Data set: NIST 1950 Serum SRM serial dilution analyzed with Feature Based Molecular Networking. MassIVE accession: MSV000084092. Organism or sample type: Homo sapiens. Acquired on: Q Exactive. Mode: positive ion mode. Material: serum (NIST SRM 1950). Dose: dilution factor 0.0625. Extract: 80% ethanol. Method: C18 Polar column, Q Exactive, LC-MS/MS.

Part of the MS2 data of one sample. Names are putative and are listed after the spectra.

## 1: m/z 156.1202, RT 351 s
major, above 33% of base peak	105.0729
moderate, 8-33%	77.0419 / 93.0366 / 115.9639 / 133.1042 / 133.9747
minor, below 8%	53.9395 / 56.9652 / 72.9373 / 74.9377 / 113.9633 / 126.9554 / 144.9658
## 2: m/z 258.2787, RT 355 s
major, above 33% of base peak	240.2679 [C16H34N+ loss of H2O] / 258.2784 [precursor]
moderate, 8-33%	69.0703 [C5H9+] / 83.0857 [C6H11+] / 97.1011 [C7H13+]
minor, below 8%	55.0547 [C4H7+] / 57.0703 [C4H9+] / 87.1131 / 88.0760 [C4H10NO+] / 241.2716
## 3: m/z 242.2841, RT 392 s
major, above 33% of base peak	242.2844 [precursor]
moderate, 8-33%	57.0704 [C4H9+] / 71.0858 [C5H11+] / 159.9689
minor, below 8%	130.1589 [C8H20N+] / 131.9746 / 141.9581 / 177.9786 / 237.2674
## 4: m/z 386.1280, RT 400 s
major, above 33% of base peak	229.1082 [C12H13N4O+] / 386.1284 [precursor]
moderate, 8-33%	230.1158 [C12H14N4O+•] / 231.1235 [C12H15N4O+] / 250.9393
minor, below 8%	90.9769 / 106.0655 [C7H8N+] / 108.0442 [C6H6NO+] / 118.1416 / 156.0115 [C6H6NO2S+] / 176.0464 / 232.9280 / 247.8005 / 293.0699 [C12H13N4O3S+ loss of C6H7N] / 320.1506 [C18H18N5O+ loss of H2O2S]
## 5: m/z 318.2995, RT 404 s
major, above 33% of base peak	318.3001 [precursor]
moderate, 8-33%	270.2790 [C17H36NO+ loss of CH4O2]
minor, below 8%	56.0499 [C3H6N+] / 57.0704 [C4H9+] / 58.0655 [C3H8N+] / 74.0605 [C3H8NO+] / 88.0754 [C4H10NO+] / 113.0595 [C6H9O2+] / 274.8308
## 6: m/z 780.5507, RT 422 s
major, above 33% of base peak	86.0964 [C5H12N+] / 146.9815 [C2H5NaO4P+] / 597.4871
moderate, 8-33%	81.0700 [C6H9+] / 95.0854 [C7H11+] / 184.0732 / 721.4724
minor, below 8%	71.0732 / 511.5570 / 575.4976 / 598.4883 / 780.5470 [precursor]
## 7: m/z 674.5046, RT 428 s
major, above 33% of base peak	59.0495 [C3H7O+] / 117.0910 [C6H13O2+]
moderate, 8-33%	175.1331 [C9H19O3+]
minor, below 8%	57.0340 [C3H5O+] / 73.0287 [C3H5O2+]
## 8: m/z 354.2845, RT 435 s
major, above 33% of base peak	103.0752 [C5H11O2+]
moderate, 8-33%	59.0495 [C3H7O+] / 87.0440 [C4H7O2+] / 308.8986
minor, below 8%	101.0959 [C6H13O+]
## 9: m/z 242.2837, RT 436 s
major, above 33% of base peak	57.0703 [C4H9+] / 242.2839 [precursor]
moderate, 8-33%	71.0857 [C5H11+] / 85.1012 [C6H13+]
minor, below 8%	159.9690
## 10: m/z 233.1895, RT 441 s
major, above 33% of base peak	233.1898 [precursor]
moderate, 8-33%	217.1582 [C15H21O+ loss of CH4]
minor, below 8%	57.0703 [C4H9+] / 106.8725
## 11: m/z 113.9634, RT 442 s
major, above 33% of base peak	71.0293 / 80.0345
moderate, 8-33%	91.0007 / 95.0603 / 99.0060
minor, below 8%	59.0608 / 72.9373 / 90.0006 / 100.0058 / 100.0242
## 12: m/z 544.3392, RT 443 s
major, above 33% of base peak	104.1068 [C5H14NO+] / 184.0731 [C5H15NO4P+]
moderate, 8-33%	86.0964 [C5H12N+]
minor, below 8%	124.9994 [C2H6O4P+] / 185.0769 / 544.3358 [precursor]
## 13: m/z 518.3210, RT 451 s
major, above 33% of base peak	104.1068 [C5H14NO+] / 459.2475 [C21H41NaO7P+ loss of C3H9N]
moderate, 8-33%	86.0964 [C5H12N+] / 146.9816 [C2H5NaO4P+] / 313.2713 / 518.3215 [precursor]
minor, below 8%	460.2505
## 14: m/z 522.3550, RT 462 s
major, above 33% of base peak	104.1069 [C5H14NO+] / 184.0733 [C5H15NO4P+]
moderate, 8-33%	86.0965 [C5H12N+] / 522.3536 [precursor]
minor, below 8%	60.0812 [C3H10N+] / 124.9998 [C2H6O4P+] / 504.3450 [C26H51NO6P+ loss of H2O]
## 15: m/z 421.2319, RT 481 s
major, above 33% of base peak	146.9816 [C2H5NaO4P+] / 421.2324 [precursor]
moderate, 8-33%	221.0547 [C6H15NaO5P+] / 321.1432 [C12H27NaO6P+]
minor, below 8%	86.0965 / 184.0727 / 203.0445 [C6H13NaO4P+] / 339.2202
## 16: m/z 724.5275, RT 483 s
major, above 33% of base peak	361.2733 [C23H37O3+]
moderate, 8-33%	67.0545 [C5H7+] / 69.0701 [C5H9+] / 79.0544 [C6H7+] / 81.0701 [C6H9+] / 91.0542 [C7H7+] / 93.0699 [C7H9+] / 95.0855 [C7H11+] / 105.0698 [C8H9+] / 107.0857 [C8H11+] / 117.0698 [C9H9+] / 119.0857 [C9H11+] / 121.1012 [C9H13+] / 129.0547 [C6H9O3+] / 131.0855 [C10H11+] / 203.1792 [C15H23+] / 266.2842 [C18H36N+] / 279.2679 [C19H35O+] / 362.2790 / 364.2614
minor, below 8%	55.0549 [C4H7+] / 57.0702 [C4H9+] / 69.0340 [C4H5O+] / 83.0855 [C6H11+] / 86.0965 [C5H12N+] / 89.0600 / 97.0646 [C6H9O+] / 109.1012 [C8H13+] / 133.1012 [C10H13+] / 145.1019 [C11H13+] / 147.1175 [C11H15+] / 161.1324 [C12H17+] / 184.0740 [C5H15NO4P+] / 269.2276 [C20H29+] / 603.0507
## 17: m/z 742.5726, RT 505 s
major, above 33% of base peak	184.0732 [C5H15NO4P+]
moderate, 8-33%	86.0964 [C5H12N+] / 601.5206 [C39H69O4+]
minor, below 8%	67.0545 [C5H7+] / 81.0700 [C6H9+] / 124.9995 [C2H6O4P+]
## 18: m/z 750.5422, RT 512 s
major, above 33% of base peak	57.0704 [C4H9+] / 67.0546 [C5H7+] / 79.0545 [C6H7+] / 81.0700 [C6H9+] / 95.0855 [C7H11+] / 361.2744 [C23H37O3+] / 390.2766 [C20H41NO4P+]
moderate, 8-33%	55.0547 [C4H7+] / 57.0339 [C3H5O+] / 69.0700 [C5H9+] / 71.0857 [C5H11+] / 83.0853 [C6H11+] / 85.1011 [C6H13+] / 91.0543 [C7H7+] / 91.9282 / 93.0698 [C7H9+] / 97.0648 [C6H9O+] / 105.0699 [C8H9+] / 107.0855 [C8H11+] / 109.1013 [C8H13+] / 119.0857 [C9H11+] / 121.1013 [C9H13+] / 129.0532 / 131.0856 [C10H11+] / 133.1009 [C10H13+] / 161.1328 [C12H17+] / 184.0735 [C5H15NO4P+] / 203.1793 [C15H23+] / 292.2997 [C20H38N+] / 362.2731 / 387.2879 [C25H39O3+] / 684.5326 [C39H75NO6P+ loss of C4H2O] / 731.7620
minor, below 8%	113.1049 / 123.1166 [C9H15+] / 293.9817

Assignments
1 (156.1202): No confident match or formula.
2 (258.2787): Likely formula C16H35NO ([M+H]+, ion C16H36NO+).
Structure candidates for C16H35NO [M+H]+, most likely first: 1-aminohexadecan-2-ol, CCCCCCCCCCCCCCC(O)CN (22%) | CCCCCCCCCCCCC(O)CCCN (in silico) (3%) | other (75%)
3 (242.2841): Ion formula C16H36N+; adduct and structure open. Class: Organonitrogen compounds.
4 (386.1280): Likely formula C18H19N5O3S ([M+H]+, ion C18H20N5O3S+).
Structure candidates for C18H19N5O3S [M+H]+, most likely first: Nc1ccc(S(=O)(=O)Nc2nc3ccccc3nc2N2CCOCC2)cc1 (11%) | other (89%)
5 (318.2995): Ion formula C18H40NO3+; adduct and structure open. Class: Organonitrogen compounds. Confidence 0.96.
Structure candidates for C18H40NO3 [M]+, most likely first: CCCCCCCCCCCCCC[N+](O)(CCO)CCO (in silico) (15%) | CCCCCCCCCCCCCC[N+](CO)(CO)CCO (in silico) (5%) | other (80%)
6 (780.5507): Likely formula C42H80NO8P ([M+Na]+, ion C42H80NNaO8P+). Class: Glycerophospholipids. Confidence 0.98.
7 (674.5046): PPG (11), CC(O)COC(C)COC(C)COC(C)COC(C)COC(C)COC(C)COC(C)COC(C)COC(C)COC(C)CO; C33H68O12, [M+NH4]+. No standard was run. Class: Organooxygen compounds.
Structure candidates for C33H68O12 [M+NH4]+, most likely first: PPG (11), CC(O)COC(C)COC(C)COC(C)COC(C)COC(C)COC(C)COC(C)COC(C)COC(C)COC(C)CO (93%) | other (7%)
8 (354.2845): Likely formula C17H36O6 ([M+NH4]+, ion C17H40NO6+). Class: Organooxygen compounds. Confidence 0.94.
Structure candidates for C17H36O6 [M+NH4]+, most likely first: CCCCOCCOCCOCOCCOCCOCCCC (42%) | other (58%)
9 (242.2837): Ion formula C16H36N+; adduct and structure open. Class: Organonitrogen compounds. Confidence 1.00.
10 (233.1895): Ion formula C16H25O+; adduct and structure open.
11 (113.9634): Not annotated.
12 (544.3392): Level 3: LPC 20:4 | C28H50NO7P | [M+H]+.
13 (518.3210): LPC 16:0, C24H50NO7P, [M+Na]+ (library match).
14 (522.3550): Fragments are those of a lysophosphatidylcholine. Mass fits LPC 18:1, C26H52NO7P, as [M+H]+.
15 (421.2319): Putatively Tri(butoxyethyl)phosphate (C18H39O7P, [M+Na]+): CCCCOCCOP(=O)(OCCOCCCC)OCCOCCCC
16 (724.5275): Ion formula C41H75NO7P+; adduct and structure open. Class: Glycerophospholipids. Confidence 1.00.
17 (742.5726): ether phosphatidylcholine; PC O-34:3; C42H80NO7P; [M+H]+. Sum composition; the individual chains are not resolved.
18 (750.5422): Ion formula C43H77NO7P+; adduct and structure open. Class: Glycerophospholipids.
